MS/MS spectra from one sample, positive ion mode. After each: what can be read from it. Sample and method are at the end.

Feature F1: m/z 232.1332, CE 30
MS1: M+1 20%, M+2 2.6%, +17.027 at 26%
204.102 [54] = C12H14NO2+ loss of C2H4
232.133 [100] = C14H18NO2+ (precursor)
Annotation: The ion is C14H18NO2+. Estimated probability 0.97. It comes off at 4.3 min.

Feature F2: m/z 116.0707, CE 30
42.034 [17] = C2H4N+ loss of C3H6O2
60.044 [8] = C2H6NO+ loss of C3H4O
70.065 [83] = C4H8N+ loss of CH2O2
74.024 [5] = C2H4NO2+ loss of C3H6
74.060 [3]
74.938 [8]
88.076 [5] = C4H10NO+ loss of CO
98.060 [8] = C5H8NO+ loss of H2O
108.962 [9]
116.071 [100] = C5H10NO2+ (precursor)
Annotation: The ion is C5H10NO2+. Likely class: Carboxylic acids and derivatives. May be an in-source fragment. Estimated probability 1.00. It comes off at 4.3 min.

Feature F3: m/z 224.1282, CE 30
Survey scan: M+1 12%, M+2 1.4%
58.065 [10] = C3H8N+ loss of C9H10O3
60.081 [6] = C3H10N+ loss of C9H8O3
79.054 [4] = C6H7+ loss of C6H11NO3
93.070 [13] = C7H9+ loss of C5H9NO3
121.065 [15] = C8H9O+ loss of C4H9NO2
137.964 [2]
138.972 [2]
155.975 [3]
156.983 [5]
159.946 [2]
165.055 [48] = C9H9O3+ loss of C3H9N
177.957 [2]
178.991 [2]
182.962 [3]
200.973 [5]
224.128 [100] = C12H18NO3+ (precursor)
Annotation: The ion is C12H18NO3+. Estimated probability 1.00. It comes off at 4.2 min.

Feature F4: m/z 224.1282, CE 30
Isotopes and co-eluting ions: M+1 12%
58.065 [9] = C3H8N+ loss of C9H10O3
60.081 [6] = C3H10N+ loss of C9H8O3
79.054 [4] = C6H7+ loss of C6H11NO3
93.070 [13] = C7H9+ loss of C5H9NO3
121.065 [15] = C8H9O+ loss of C4H9NO2
137.964 [3]
138.972 [2]
155.975 [3]
156.983 [4]
159.946 [2]
165.055 [47] = C9H9O3+ loss of C3H9N
177.956 [2]
178.991 [3]
182.961 [3]
200.972 [5]
224.128 [100] = C12H18NO3+ (precursor)
Annotation: The ion is C12H18NO3+. Estimated probability 1.00. It comes off at 4.3 min.

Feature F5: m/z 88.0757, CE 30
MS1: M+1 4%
43.018 [2] = C2H3O+ loss of C2H7N
46.065 [9] = C2H8N+ loss of C2H2O
70.065 [5] = C4H8N+ loss of H2O
71.049 [1] = C4H7O+ loss of NH3
88.076 [100] = C4H10NO+ (precursor)
Annotation: C4H10NO+; most likely C4H9NO as [M+H]+. No structure assigned. Estimated probability 0.99. It comes off at 4.2 min.
Possible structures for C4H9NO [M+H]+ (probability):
- Dimethylacetamide, CC(=O)N(C)C, p=0.21
- N-ethylacetamide, CCNC(C)=O, p=0.11
- something else, p=0.68

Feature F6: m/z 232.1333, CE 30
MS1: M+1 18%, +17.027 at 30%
118.959 [2]
121.098 [2]
174.127 [2] = C12H16N+ loss of C2H2O2
186.092 [5] = C12H12NO+ loss of C2H6O
204.078 [2]
204.102 [49] = C12H14NO2+ loss of C2H4
217.110 [3]
226.922 [2]
232.133 [100] = C14H18NO2+ (precursor)
Annotation: The ion is C14H18NO2+. Estimated probability 0.99. It comes off at 4.2 min.

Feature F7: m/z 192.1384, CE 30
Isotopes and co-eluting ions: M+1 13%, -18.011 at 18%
58.065 [14] = C3H8N+ loss of C9H10O
105.069 [4] = C8H9+ loss of C4H9NO
133.065 [58] = C9H9O+ loss of C3H9N
146.060 [4]
174.091 [4]
192.138 [100] = C12H18NO+ (precursor)
Annotation: The ion is C12H18NO+. Estimated probability 0.91. It comes off at 4.3 min.
Possible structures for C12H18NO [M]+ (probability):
- (4-acetylphenyl)methyl-trimethylazanium, CC(=O)c1ccc(C[N+](C)(C)C)cc1, p=0.30
- something else, p=0.70

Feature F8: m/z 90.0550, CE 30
44.049 [100] = C2H6N+ loss of CH2O2
77.999 [5]
87.004 [3]
90.055 [52] = C3H8NO2+ (precursor)
Annotation: The ion is C3H8NO2+. Likely class: Carboxylic acids and derivatives. May be an in-source fragment. Estimated probability 1.00. It comes off at 4.3 min.

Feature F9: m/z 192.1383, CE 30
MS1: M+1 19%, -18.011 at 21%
58.065 [11] = C3H8N+ loss of C9H10O
69.901 [3]
105.070 [3] = C8H9+ loss of C4H9NO
119.085 [5] = C9H11+ loss of C3H7NO
133.065 [49] = C9H9O+ loss of C3H9N
192.138 [100] = C12H18NO+ (precursor)
Annotation: The ion is C12H18NO+. Estimated probability 1.00. It comes off at 4.2 min.
Possible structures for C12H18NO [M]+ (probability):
- (4-acetylphenyl)methyl-trimethylazanium, CC(=O)c1ccc(C[N+](C)(C)C)cc1, p=0.13
- something else, p=0.87

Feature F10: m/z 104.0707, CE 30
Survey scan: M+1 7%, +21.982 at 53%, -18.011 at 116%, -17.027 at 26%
43.018 [5] = C2H3O+ loss of C2H7NO
44.050 [12] = C2H6N+ loss of C2H4O2
52.994 [4]
58.065 [59] = C3H8N+ loss of CH2O2
61.040 [4]
72.009 [20]
81.014 [15]
86.060 [42] = C4H8NO+ loss of H2O
87.044 [93] = C4H7O2+ loss of NH3
104.071 [100] = C4H10NO2+ (precursor)
Annotation: C4H10NO2+; most likely C4H9NO2 as [M+H]+. No structure assigned. Estimated probability 0.97. It comes off at 4.2 min.
Possible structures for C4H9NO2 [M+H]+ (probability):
- gamma-Aminobutyric acid, NCCCC(=O)O, p=0.19
- something else, p=0.81

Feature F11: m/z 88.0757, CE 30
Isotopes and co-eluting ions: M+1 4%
43.018 [1] = C2H3O+ loss of C2H7N
46.065 [9] = C2H8N+ loss of C2H2O
70.065 [4] = C4H8N+ loss of H2O
71.049 [1] = C4H7O+ loss of NH3
88.076 [100] = C4H10NO+ (precursor)
Annotation: The ion is C4H10NO+. May be an in-source fragment. Estimated probability 1.00. It comes off at 4.2 min.

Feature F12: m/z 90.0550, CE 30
44.050 [100] = C2H6N+ loss of CH2O2
72.081 [4]
77.999 [6]
87.004 [4]
90.055 [58] = C3H8NO2+ (precursor)
Annotation: The ion is C3H8NO2+. Likely class: Carboxylic acids and derivatives. May be an in-source fragment. Estimated probability 1.00. It comes off at 4.2 min.

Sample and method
Species: Lacticaseibacillus casei
Instrument: Thermo Orbitrap Exploris 120
Run details: medium: MRS; genotype: wild type; method: positive ion mode, reversed phase; time: 2 hours; dose: 1.5 mM; treatment: hydrogen peroxide oxidative stress; material: bacterial cells
Project: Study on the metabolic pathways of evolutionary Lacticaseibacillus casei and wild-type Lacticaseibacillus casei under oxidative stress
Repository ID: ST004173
